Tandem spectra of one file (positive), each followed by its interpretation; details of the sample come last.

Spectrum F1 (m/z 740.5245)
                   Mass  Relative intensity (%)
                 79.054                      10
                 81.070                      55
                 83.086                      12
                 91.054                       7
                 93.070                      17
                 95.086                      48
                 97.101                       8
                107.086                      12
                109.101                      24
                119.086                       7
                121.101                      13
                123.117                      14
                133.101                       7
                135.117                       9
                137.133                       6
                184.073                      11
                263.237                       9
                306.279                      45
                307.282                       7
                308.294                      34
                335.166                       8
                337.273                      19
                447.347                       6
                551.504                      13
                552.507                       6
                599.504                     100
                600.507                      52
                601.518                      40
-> Ion formula C41H75NO8P+; adduct and structure open. Class: Glycerophospholipids. Elutes at 5.3 min.
Annotated peaks: 79.054 C6H7+ | 81.070 C6H9+ | 83.086 C6H11+ | 91.054 C7H7+ | 93.070 C7H9+ | 95.086 C7H11+ | 97.101 C7H13+ | 107.086 C8H11+ | 109.101 C8H13+ | 119.086 C9H11+ | 121.101 C9H13+ | 123.117 C9H15+ | 133.101 C10H13+ | 135.117 C10H15+ | 137.133 C10H17+ | 184.073 C5H15NO4P+ | 263.237 C18H31O+ | 306.279 C20H36NO+ | 308.294 C20H38NO+ | 337.273 C21H37O3+ | 447.347 C28H47O4+ | 551.504 C35H67O4+ | 599.504 C39H67O4+ | 601.518 C39H69O4+

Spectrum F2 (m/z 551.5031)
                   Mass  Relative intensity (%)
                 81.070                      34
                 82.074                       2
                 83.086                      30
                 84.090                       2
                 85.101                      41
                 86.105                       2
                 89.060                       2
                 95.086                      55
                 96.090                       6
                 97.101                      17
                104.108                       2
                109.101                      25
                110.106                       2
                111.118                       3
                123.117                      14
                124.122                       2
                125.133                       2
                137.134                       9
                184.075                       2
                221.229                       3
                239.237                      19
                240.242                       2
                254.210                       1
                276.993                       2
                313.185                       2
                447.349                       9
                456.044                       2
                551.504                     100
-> Ion formula C35H67O4+; adduct and structure open. Elutes at 5.3 min.
Annotated peaks: 81.070 C6H9+ | 83.086 C6H11+ | 85.101 C6H13+ | 95.086 C7H11+ | 97.101 C7H13+ | 109.101 C8H13+ | 123.117 C9H15+ | 239.237 C16H31O+ | 551.504 C35H67O4+ (precursor)

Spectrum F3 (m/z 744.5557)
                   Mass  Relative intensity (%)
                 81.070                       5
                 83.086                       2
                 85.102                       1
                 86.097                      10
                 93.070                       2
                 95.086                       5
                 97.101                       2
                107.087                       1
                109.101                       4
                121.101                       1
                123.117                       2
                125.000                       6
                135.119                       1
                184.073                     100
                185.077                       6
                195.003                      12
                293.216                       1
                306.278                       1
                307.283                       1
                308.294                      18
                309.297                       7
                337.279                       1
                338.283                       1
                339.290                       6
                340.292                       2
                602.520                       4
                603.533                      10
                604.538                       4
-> Ion formula C41H79NO8P+; adduct and structure open. Elutes at 5.4 min.
Annotated peaks: 81.070 C6H9+ | 86.097 C5H12N+ | 95.086 C7H11+ | 125.000 C2H6O4P+ | 184.073 C5H15NO4P+ | 308.294 C20H38NO+ | 339.290 C21H39O3+ | 603.533 C39H71O4+

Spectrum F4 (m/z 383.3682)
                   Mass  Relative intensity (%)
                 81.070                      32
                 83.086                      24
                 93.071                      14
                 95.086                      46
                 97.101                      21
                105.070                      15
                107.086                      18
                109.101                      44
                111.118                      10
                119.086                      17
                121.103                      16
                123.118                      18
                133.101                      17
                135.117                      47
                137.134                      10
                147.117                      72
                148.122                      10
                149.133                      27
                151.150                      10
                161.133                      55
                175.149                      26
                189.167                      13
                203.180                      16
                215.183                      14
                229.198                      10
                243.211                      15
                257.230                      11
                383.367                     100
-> Ion formula C28H47+; adduct and structure open. Elutes at 5.4 min.
Ranked candidates: Campesterol, CC(C)C(C)CCC(C)C1CCC2C3CC=C4CC(O)CCC4(C)C3CCC12C as [M+H-H2O]+, p=26% | 6alpha-hydroxycampestanol, CC(C)C(C)CCC(C)C1CCC2C3CC(O)C4CC(O)CCC4(C)C3CCC12C as [M+H-2H2O]+, p=4% | none of these, p=70%
Annotated peaks: 81.070 C6H9+ | 83.086 C6H11+ | 93.071 C7H9+ | 95.086 C7H11+ | 97.101 C7H13+ | 105.070 C8H9+ | 107.086 C8H11+ | 109.101 C8H13+ | 119.086 C9H11+ | 133.101 C10H13+ | 135.117 C10H15+ | 147.117 C11H15+ | 149.133 C11H17+ | 161.133 C12H17+ | 175.149 C13H19+ | 203.180 C15H23+ | 243.211 C18H27+ | 383.367 C28H47+ (precursor)

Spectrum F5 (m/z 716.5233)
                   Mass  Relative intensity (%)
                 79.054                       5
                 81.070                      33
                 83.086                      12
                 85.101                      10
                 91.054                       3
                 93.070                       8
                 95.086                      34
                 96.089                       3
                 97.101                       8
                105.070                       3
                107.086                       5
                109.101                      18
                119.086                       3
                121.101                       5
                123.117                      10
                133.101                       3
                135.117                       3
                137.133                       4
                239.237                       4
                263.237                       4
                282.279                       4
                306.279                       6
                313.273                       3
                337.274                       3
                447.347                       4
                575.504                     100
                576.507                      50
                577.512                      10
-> PE 34:2, C39H74NO8P, [M+H]+; phosphatidylethanolamine by its class-specific fragments. Elutes at 5.4 min.
Annotated peaks: 79.054 C6H7+ | 81.070 C6H9+ | 83.086 C6H11+ | 85.101 C6H13+ | 93.070 C7H9+ | 95.086 C7H11+ | 97.101 C7H13+ | 107.086 C8H11+ | 109.101 C8H13+ | 121.101 C9H13+ | 123.117 C9H15+ | 239.237 C16H31O+ | 306.279 C20H36NO+ | 575.504 C37H67O4+

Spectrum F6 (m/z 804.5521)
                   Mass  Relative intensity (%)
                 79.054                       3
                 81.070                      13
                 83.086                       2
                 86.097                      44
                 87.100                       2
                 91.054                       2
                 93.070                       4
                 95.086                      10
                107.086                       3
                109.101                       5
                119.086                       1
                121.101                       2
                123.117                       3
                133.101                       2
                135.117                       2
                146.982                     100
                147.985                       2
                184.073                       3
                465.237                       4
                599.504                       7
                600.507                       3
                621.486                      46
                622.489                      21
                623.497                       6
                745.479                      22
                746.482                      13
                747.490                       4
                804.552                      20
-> Ion formula C44H80NNaO8P+; adduct and structure open. Class: Glycerophospholipids. Elutes at 5.4 min.
Annotated peaks: 81.070 C6H9+ | 86.097 C5H12N+ | 93.070 C7H9+ | 95.086 C7H11+ | 109.101 C8H13+ | 146.982 C2H5NaO4P+ | 745.479 C41H71NaO8P+ | 746.482 C41H72NaO8P+• | 747.490 C41H73NaO8P+ | 804.552 C44H80NNaO8P+ (precursor)

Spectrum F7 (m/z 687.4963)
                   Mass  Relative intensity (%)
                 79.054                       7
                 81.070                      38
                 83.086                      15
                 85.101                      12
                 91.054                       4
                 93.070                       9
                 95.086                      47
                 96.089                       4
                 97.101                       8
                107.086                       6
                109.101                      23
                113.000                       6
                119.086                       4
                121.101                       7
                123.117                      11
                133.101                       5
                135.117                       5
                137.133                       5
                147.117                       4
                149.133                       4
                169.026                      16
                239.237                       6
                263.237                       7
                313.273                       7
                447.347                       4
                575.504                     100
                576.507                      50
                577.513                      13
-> Ion C38H72O8P+, likely [M+H]+ of C38H71O8P; structure open. Class: Glycerophospholipids. Elutes at 5.4 min.
Ranked candidates for C38H71O8P [M+H]+: CCCCCC=CCC=CCCCCCCCC(=O)OC(COC(=O)CCCCCCCCCCCCCCC)COP(=O)(O)OC, p=30% | CCCCCC=CCC=CCCCCCCCC(=O)OCC(COP(=O)(O)OC)OC(=O)CCCCCCCCCCCCCCC (in silico), p=5% | none of these, p=65%
Annotated peaks: 79.054 C6H7+ | 81.070 C6H9+ | 83.086 C6H11+ | 85.101 C6H13+ | 93.070 C7H9+ | 95.086 C7H11+ | 97.101 C7H13+ | 107.086 C8H11+ | 109.101 C8H13+ | 113.000 CH6O4P+ | 121.101 C9H13+ | 123.117 C9H15+ | 133.101 C10H13+ | 135.117 C10H15+ | 137.133 C10H17+ | 169.026 C4H10O5P+ | 239.237 C16H31O+ | 263.237 C18H31O+ | 313.273 C19H37O3+ | 447.347 C28H47O4+ | 575.504 C37H67O4+

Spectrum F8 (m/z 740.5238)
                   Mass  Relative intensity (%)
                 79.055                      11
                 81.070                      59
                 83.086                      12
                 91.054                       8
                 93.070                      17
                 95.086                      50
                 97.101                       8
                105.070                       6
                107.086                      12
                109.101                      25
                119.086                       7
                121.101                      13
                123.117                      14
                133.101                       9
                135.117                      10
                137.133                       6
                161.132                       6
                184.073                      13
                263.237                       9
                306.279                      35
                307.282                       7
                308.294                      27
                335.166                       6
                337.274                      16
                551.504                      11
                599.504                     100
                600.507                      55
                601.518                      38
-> Ion formula C41H75NO8P+; adduct and structure open. Class: Glycerophospholipids. Elutes at 5.4 min.
Annotated peaks: 79.055 C6H7+ | 81.070 C6H9+ | 83.086 C6H11+ | 91.054 C7H7+ | 93.070 C7H9+ | 95.086 C7H11+ | 97.101 C7H13+ | 105.070 C8H9+ | 107.086 C8H11+ | 109.101 C8H13+ | 119.086 C9H11+ | 121.101 C9H13+ | 123.117 C9H15+ | 133.101 C10H13+ | 135.117 C10H15+ | 137.133 C10H17+ | 161.132 C12H17+ | 184.073 C5H15NO4P+ | 263.237 C18H31O+ | 306.279 C20H36NO+ | 308.294 C20H38NO+ | 335.166 C22H23O3+ | 337.274 C21H37O3+ | 551.504 C35H67O4+ | 599.504 C39H67O4+ | 601.518 C39H69O4+

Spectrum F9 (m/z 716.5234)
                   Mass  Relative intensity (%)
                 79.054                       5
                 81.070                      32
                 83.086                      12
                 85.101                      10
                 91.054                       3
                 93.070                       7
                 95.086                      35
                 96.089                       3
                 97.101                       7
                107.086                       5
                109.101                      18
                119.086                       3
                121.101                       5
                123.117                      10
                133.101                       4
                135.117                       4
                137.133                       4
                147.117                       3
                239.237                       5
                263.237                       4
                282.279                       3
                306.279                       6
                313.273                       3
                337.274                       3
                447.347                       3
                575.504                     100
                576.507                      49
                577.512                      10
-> PE 34:2, C39H74NO8P, [M+H]+; phosphatidylethanolamine by its class-specific fragments. Elutes at 5.5 min.
Annotated peaks: 79.054 C6H7+ | 81.070 C6H9+ | 83.086 C6H11+ | 85.101 C6H13+ | 93.070 C7H9+ | 95.086 C7H11+ | 97.101 C7H13+ | 107.086 C8H11+ | 109.101 C8H13+ | 121.101 C9H13+ | 123.117 C9H15+ | 137.133 C10H17+ | 239.237 C16H31O+ | 263.237 C18H31O+ | 306.279 C20H36NO+ | 575.504 C37H67O4+

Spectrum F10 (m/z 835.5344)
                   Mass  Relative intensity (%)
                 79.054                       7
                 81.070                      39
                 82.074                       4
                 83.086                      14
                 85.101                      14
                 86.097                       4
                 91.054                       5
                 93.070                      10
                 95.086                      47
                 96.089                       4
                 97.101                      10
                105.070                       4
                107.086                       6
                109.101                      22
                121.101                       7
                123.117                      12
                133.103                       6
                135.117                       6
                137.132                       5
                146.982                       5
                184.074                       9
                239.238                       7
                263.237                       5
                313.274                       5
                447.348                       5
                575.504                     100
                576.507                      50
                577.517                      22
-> Ion C43H80O13P+, likely [M+H]+ of C43H79O13P; structure open. Elutes at 5.5 min.
Annotated peaks: 79.054 C6H7+ | 81.070 C6H9+ | 83.086 C6H11+ | 85.101 C6H13+ | 91.054 C7H7+ | 93.070 C7H9+ | 95.086 C7H11+ | 97.101 C7H13+ | 105.070 C8H9+ | 107.086 C8H11+ | 109.101 C8H13+ | 121.101 C9H13+ | 123.117 C9H15+ | 135.117 C10H15+ | 137.132 C10H17+ | 239.238 C16H31O+ | 263.237 C18H31O+ | 313.274 C19H37O3+ | 447.348 C28H47O4+ | 575.504 C37H67O4+ | 577.517 C37H69O4+

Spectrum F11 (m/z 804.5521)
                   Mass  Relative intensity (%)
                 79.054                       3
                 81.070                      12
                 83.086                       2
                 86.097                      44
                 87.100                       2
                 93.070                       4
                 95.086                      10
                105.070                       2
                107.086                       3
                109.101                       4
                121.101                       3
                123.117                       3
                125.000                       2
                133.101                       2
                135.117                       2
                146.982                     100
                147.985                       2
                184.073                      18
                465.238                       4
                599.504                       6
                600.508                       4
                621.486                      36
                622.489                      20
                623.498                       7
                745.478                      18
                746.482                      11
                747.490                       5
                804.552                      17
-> Ion formula C44H80NNaO8P+; adduct and structure open. Elutes at 5.5 min.
Annotated peaks: 81.070 C6H9+ | 86.097 C5H12N+ | 95.086 C7H11+ | 109.101 C8H13+ | 146.982 C2H5NaO4P+ | 745.478 C41H71NaO8P+ | 746.482 C41H72NaO8P+• | 747.490 C41H73NaO8P+ | 804.552 C44H80NNaO8P+ (precursor)

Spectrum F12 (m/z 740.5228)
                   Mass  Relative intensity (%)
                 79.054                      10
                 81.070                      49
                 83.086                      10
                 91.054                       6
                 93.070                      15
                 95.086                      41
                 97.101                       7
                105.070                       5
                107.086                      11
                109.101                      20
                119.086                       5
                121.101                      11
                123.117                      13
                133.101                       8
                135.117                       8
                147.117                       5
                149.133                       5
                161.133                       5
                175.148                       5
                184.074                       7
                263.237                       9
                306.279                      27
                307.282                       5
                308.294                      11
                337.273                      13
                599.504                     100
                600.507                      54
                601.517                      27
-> Ion formula C41H75NO8P+; adduct and structure open. Elutes at 5.5 min.
Annotated peaks: 79.054 C6H7+ | 81.070 C6H9+ | 83.086 C6H11+ | 91.054 C7H7+ | 93.070 C7H9+ | 95.086 C7H11+ | 97.101 C7H13+ | 105.070 C8H9+ | 107.086 C8H11+ | 109.101 C8H13+ | 119.086 C9H11+ | 121.101 C9H13+ | 123.117 C9H15+ | 133.101 C10H13+ | 135.117 C10H15+ | 147.117 C11H15+ | 149.133 C11H17+ | 161.133 C12H17+ | 175.148 C13H19+ | 184.074 C5H15NO4P+ | 263.237 C18H31O+ | 306.279 C20H36NO+ | 308.294 C20H38NO+ | 337.273 C21H37O3+ | 599.504 C39H67O4+ | 601.517 C39H69O4+

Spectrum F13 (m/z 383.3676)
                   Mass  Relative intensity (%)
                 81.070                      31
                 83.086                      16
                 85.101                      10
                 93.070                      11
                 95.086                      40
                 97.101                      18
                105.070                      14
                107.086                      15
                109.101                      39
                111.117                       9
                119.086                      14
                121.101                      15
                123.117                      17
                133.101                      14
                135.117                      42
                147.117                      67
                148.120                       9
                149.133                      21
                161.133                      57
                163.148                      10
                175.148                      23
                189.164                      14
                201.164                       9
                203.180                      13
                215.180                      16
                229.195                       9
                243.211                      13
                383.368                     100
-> Ion formula C28H47+; adduct and structure open. Elutes at 5.5 min.
Ranked candidates: Campesterol, CC(C)C(C)CCC(C)C1CCC2C3CC=C4CC(O)CCC4(C)C3CCC12C as [M+H-H2O]+, p=26% | 6alpha-hydroxycampestanol, CC(C)C(C)CCC(C)C1CCC2C3CC(O)C4CC(O)CCC4(C)C3CCC12C as [M+H-2H2O]+, p=4% | none of these, p=70%
Annotated peaks: 81.070 C6H9+ | 83.086 C6H11+ | 85.101 C6H13+ | 93.070 C7H9+ | 95.086 C7H11+ | 97.101 C7H13+ | 105.070 C8H9+ | 107.086 C8H11+ | 109.101 C8H13+ | 111.117 C8H15+ | 119.086 C9H11+ | 121.101 C9H13+ | 123.117 C9H15+ | 133.101 C10H13+ | 135.117 C10H15+ | 147.117 C11H15+ | 149.133 C11H17+ | 161.133 C12H17+ | 163.148 C12H19+ | 175.148 C13H19+ | 189.164 C14H21+ | 201.164 C15H21+ | 203.180 C15H23+ | 215.180 C16H23+ | 229.195 C17H25+ | 243.211 C18H27+ | 383.368 C28H47+ (precursor)

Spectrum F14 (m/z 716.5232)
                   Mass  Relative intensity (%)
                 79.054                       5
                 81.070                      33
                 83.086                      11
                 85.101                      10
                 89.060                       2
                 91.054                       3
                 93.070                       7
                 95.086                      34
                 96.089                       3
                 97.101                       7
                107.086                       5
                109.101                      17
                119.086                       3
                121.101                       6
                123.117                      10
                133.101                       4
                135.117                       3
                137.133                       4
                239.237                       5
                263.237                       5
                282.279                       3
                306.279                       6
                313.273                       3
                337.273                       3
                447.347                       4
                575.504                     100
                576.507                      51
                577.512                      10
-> [M+H]+ of PE 34:2, C39H74NO8P (rule-based lipid annotation). Elutes at 5.6 min.
Annotated peaks: 79.054 C6H7+ | 81.070 C6H9+ | 83.086 C6H11+ | 85.101 C6H13+ | 93.070 C7H9+ | 95.086 C7H11+ | 97.101 C7H13+ | 107.086 C8H11+ | 109.101 C8H13+ | 121.101 C9H13+ | 123.117 C9H15+ | 133.101 C10H13+ | 239.237 C16H31O+ | 263.237 C18H31O+ | 306.279 C20H36NO+ | 575.504 C37H67O4+

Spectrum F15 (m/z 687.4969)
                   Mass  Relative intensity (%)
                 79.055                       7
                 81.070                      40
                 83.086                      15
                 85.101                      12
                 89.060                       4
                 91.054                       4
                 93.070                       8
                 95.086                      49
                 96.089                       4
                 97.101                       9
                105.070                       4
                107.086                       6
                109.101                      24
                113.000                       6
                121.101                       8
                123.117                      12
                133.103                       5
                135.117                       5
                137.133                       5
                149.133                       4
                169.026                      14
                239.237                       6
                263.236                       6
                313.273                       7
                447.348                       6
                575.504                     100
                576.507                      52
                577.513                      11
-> Ion C38H72O8P+, likely [M+H]+ of C38H71O8P; structure open. Elutes at 5.6 min.
Ranked candidates for C38H71O8P [M+H]+: CCCCCC=CCC=CCCCCCCCC(=O)OC(COC(=O)CCCCCCCCCCCCCCC)COP(=O)(O)OC, p=30% | CCCCCC=CCC=CCCCCCCCC(=O)OCC(COP(=O)(O)OC)OC(=O)CCCCCCCCCCCCCCC (in silico), p=5% | none of these, p=65%
Annotated peaks: 79.055 C6H7+ | 81.070 C6H9+ | 83.086 C6H11+ | 85.101 C6H13+ | 93.070 C7H9+ | 95.086 C7H11+ | 97.101 C7H13+ | 107.086 C8H11+ | 109.101 C8H13+ | 113.000 CH6O4P+ | 121.101 C9H13+ | 123.117 C9H15+ | 135.117 C10H15+ | 137.133 C10H17+ | 149.133 C11H17+ | 169.026 C4H10O5P+ | 239.237 C16H31O+ | 263.236 C18H31O+ | 313.273 C19H37O3+ | 447.348 C28H47O4+ | 575.504 C37H67O4+

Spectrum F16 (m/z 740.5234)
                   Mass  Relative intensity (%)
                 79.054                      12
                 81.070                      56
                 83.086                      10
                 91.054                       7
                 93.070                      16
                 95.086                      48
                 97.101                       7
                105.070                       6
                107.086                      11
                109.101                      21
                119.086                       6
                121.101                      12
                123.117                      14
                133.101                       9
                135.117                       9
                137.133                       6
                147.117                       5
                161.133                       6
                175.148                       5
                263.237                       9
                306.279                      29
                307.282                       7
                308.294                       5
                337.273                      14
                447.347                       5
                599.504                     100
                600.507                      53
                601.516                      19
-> phosphatidylethanolamine; PE 36:4; C41H74NO8P; [M+H]+. Elutes at 5.6 min.
Annotated peaks: 79.054 C6H7+ | 81.070 C6H9+ | 83.086 C6H11+ | 91.054 C7H7+ | 93.070 C7H9+ | 95.086 C7H11+ | 97.101 C7H13+ | 105.070 C8H9+ | 107.086 C8H11+ | 109.101 C8H13+ | 119.086 C9H11+ | 121.101 C9H13+ | 123.117 C9H15+ | 133.101 C10H13+ | 135.117 C10H15+ | 137.133 C10H17+ | 147.117 C11H15+ | 161.133 C12H17+ | 175.148 C13H19+ | 263.237 C18H31O+ | 306.279 C20H36NO+ | 308.294 C20H38NO+ | 337.273 C21H37O3+ | 447.347 C28H47O4+ | 599.504 C39H67O4+

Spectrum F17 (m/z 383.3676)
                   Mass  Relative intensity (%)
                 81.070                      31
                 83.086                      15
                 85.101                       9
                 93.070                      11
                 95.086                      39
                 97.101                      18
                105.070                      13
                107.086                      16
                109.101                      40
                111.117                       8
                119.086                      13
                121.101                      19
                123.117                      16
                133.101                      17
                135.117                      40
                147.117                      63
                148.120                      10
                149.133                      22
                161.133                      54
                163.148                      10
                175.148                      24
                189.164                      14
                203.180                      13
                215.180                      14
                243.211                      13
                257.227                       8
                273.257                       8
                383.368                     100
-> Ion formula C28H47+; adduct and structure open. Elutes at 5.6 min.
Ranked candidates: Campesterol, CC(C)C(C)CCC(C)C1CCC2C3CC=C4CC(O)CCC4(C)C3CCC12C as [M+H-H2O]+, p=26% | 6alpha-hydroxycampestanol, CC(C)C(C)CCC(C)C1CCC2C3CC(O)C4CC(O)CCC4(C)C3CCC12C as [M+H-2H2O]+, p=4% | none of these, p=70%
Annotated peaks: 81.070 C6H9+ | 83.086 C6H11+ | 85.101 C6H13+ | 93.070 C7H9+ | 95.086 C7H11+ | 97.101 C7H13+ | 105.070 C8H9+ | 107.086 C8H11+ | 109.101 C8H13+ | 111.117 C8H15+ | 119.086 C9H11+ | 121.101 C9H13+ | 123.117 C9H15+ | 133.101 C10H13+ | 135.117 C10H15+ | 147.117 C11H15+ | 149.133 C11H17+ | 161.133 C12H17+ | 163.148 C12H19+ | 175.148 C13H19+ | 189.164 C14H21+ | 203.180 C15H23+ | 215.180 C16H23+ | 243.211 C18H27+ | 257.227 C19H29+ | 273.257 C20H33+ | 383.368 C28H47+ (precursor)

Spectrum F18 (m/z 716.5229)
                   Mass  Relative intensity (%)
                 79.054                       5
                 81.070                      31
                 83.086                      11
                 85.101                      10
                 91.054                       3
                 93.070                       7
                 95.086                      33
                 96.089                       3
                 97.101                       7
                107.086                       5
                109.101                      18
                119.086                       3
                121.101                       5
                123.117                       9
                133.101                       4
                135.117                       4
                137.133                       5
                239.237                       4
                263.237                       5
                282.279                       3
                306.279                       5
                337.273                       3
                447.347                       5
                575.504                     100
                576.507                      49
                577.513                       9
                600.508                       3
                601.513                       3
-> [M+H]+ of PE 34:2, C39H74NO8P (rule-based lipid annotation). Elutes at 5.7 min.
Annotated peaks: 79.054 C6H7+ | 81.070 C6H9+ | 83.086 C6H11+ | 85.101 C6H13+ | 93.070 C7H9+ | 95.086 C7H11+ | 97.101 C7H13+ | 107.086 C8H11+ | 109.101 C8H13+ | 121.101 C9H13+ | 123.117 C9H15+ | 137.133 C10H17+ | 239.237 C16H31O+ | 263.237 C18H31O+ | 306.279 C20H36NO+ | 447.347 C28H47O4+ | 575.504 C37H67O4+

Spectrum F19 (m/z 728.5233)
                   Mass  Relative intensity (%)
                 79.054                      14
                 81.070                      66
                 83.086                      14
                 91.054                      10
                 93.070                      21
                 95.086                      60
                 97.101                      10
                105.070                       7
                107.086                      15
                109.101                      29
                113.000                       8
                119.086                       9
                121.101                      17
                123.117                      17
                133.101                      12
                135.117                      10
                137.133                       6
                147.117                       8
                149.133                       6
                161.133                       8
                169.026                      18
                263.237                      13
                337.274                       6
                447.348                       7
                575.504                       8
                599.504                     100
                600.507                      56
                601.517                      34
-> Best ion formula, uncertain: C40H75NO8P+. Elutes at 5.7 min.
Annotated peaks: 79.054 C6H7+ | 81.070 C6H9+ | 83.086 C6H11+ | 91.054 C7H7+ | 93.070 C7H9+ | 95.086 C7H11+ | 97.101 C7H13+ | 105.070 C8H9+ | 107.086 C8H11+ | 109.101 C8H13+ | 113.000 CH6O4P+ | 119.086 C9H11+ | 121.101 C9H13+ | 123.117 C9H15+ | 133.101 C10H13+ | 135.117 C10H15+ | 137.133 C10H17+ | 147.117 C11H15+ | 149.133 C11H17+ | 161.133 C12H17+ | 169.026 C4H10O5P+ | 263.237 C18H31O+ | 337.274 C21H37O3+ | 447.348 C28H47O4+ | 575.504 C37H67O4+ | 599.504 C39H67O4+ | 601.517 C39H69O4+

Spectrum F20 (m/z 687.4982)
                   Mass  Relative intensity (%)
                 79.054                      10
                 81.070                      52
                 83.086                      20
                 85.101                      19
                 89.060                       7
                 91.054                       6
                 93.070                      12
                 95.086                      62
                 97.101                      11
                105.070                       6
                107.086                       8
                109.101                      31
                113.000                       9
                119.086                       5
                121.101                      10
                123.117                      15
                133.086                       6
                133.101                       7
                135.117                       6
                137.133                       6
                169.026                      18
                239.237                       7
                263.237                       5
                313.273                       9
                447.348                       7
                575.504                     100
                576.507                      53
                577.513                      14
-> Ion C38H72O8P+, likely [M+H]+ of C38H71O8P; structure open. Elutes at 5.7 min.
Ranked candidates for C38H71O8P [M+H]+: CCCCCC=CCC=CCCCCCCCC(=O)OC(COC(=O)CCCCCCCCCCCCCCC)COP(=O)(O)OC, p=30% | CCCCCC=CCC=CCCCCCCCC(=O)OCC(COP(=O)(O)OC)OC(=O)CCCCCCCCCCCCCCC (in silico), p=5% | none of these, p=65%
Annotated peaks: 79.054 C6H7+ | 81.070 C6H9+ | 83.086 C6H11+ | 85.101 C6H13+ | 91.054 C7H7+ | 93.070 C7H9+ | 95.086 C7H11+ | 97.101 C7H13+ | 105.070 C8H9+ | 107.086 C8H11+ | 109.101 C8H13+ | 113.000 CH6O4P+ | 119.086 C9H11+ | 121.101 C9H13+ | 123.117 C9H15+ | 133.101 C10H13+ | 135.117 C10H15+ | 137.133 C10H17+ | 169.026 C4H10O5P+ | 239.237 C16H31O+ | 263.237 C18H31O+ | 313.273 C19H37O3+ | 447.348 C28H47O4+ | 575.504 C37H67O4+

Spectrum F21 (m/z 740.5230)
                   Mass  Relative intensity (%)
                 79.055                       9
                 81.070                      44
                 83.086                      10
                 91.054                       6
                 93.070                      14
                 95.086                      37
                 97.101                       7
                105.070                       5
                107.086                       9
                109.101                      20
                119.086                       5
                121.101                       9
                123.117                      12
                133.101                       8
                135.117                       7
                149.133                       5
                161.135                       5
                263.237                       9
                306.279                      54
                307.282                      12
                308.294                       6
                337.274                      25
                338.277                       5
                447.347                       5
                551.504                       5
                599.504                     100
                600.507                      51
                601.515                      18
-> Level 3: PE 36:4 | C41H74NO8P | [M+H]+. Elutes at 5.7 min.
Annotated peaks: 79.055 C6H7+ | 81.070 C6H9+ | 83.086 C6H11+ | 91.054 C7H7+ | 93.070 C7H9+ | 95.086 C7H11+ | 97.101 C7H13+ | 105.070 C8H9+ | 107.086 C8H11+ | 109.101 C8H13+ | 119.086 C9H11+ | 121.101 C9H13+ | 123.117 C9H15+ | 133.101 C10H13+ | 135.117 C10H15+ | 149.133 C11H17+ | 263.237 C18H31O+ | 306.279 C20H36NO+ | 308.294 C20H38NO+ | 337.274 C21H37O3+ | 447.347 C28H47O4+ | 551.504 C35H67O4+ | 599.504 C39H67O4+

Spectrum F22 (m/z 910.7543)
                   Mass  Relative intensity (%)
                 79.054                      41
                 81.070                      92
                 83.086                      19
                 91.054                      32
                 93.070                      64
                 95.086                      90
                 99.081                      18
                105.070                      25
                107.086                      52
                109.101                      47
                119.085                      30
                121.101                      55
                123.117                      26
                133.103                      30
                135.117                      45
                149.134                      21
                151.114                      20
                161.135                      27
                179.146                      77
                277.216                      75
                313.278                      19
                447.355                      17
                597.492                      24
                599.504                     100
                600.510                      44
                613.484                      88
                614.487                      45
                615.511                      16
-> Ion C57H100NO7+; neutral C57H96O7, RDBE 10; structure open. Elutes at 5.7 min.
Annotated peaks: 79.054 C6H7+ | 81.070 C6H9+ | 83.086 C6H11+ | 91.054 C7H7+ | 93.070 C7H9+ | 95.086 C7H11+ | 99.081 C6H11O+ | 105.070 C8H9+ | 107.086 C8H11+ | 109.101 C8H13+ | 119.085 C9H11+ | 121.101 C9H13+ | 123.117 C9H15+ | 135.117 C10H15+ | 277.216 C18H29O2+ | 313.278 C22H35N+• | 599.504 C39H67O4+ | 613.484 C39H65O5+ | 614.487 C39H66O5+•

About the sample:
Organism or sample type: Zea mays with Bacillus subtilis
MS platform: Q-Exactive
Preparation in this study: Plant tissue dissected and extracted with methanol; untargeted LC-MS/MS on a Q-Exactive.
Material: corn plant tissue
Treatment: Bacillus subtilis inoculation
Extract: methanol
Project: Corn-Bacillus Interaction V
MassIVE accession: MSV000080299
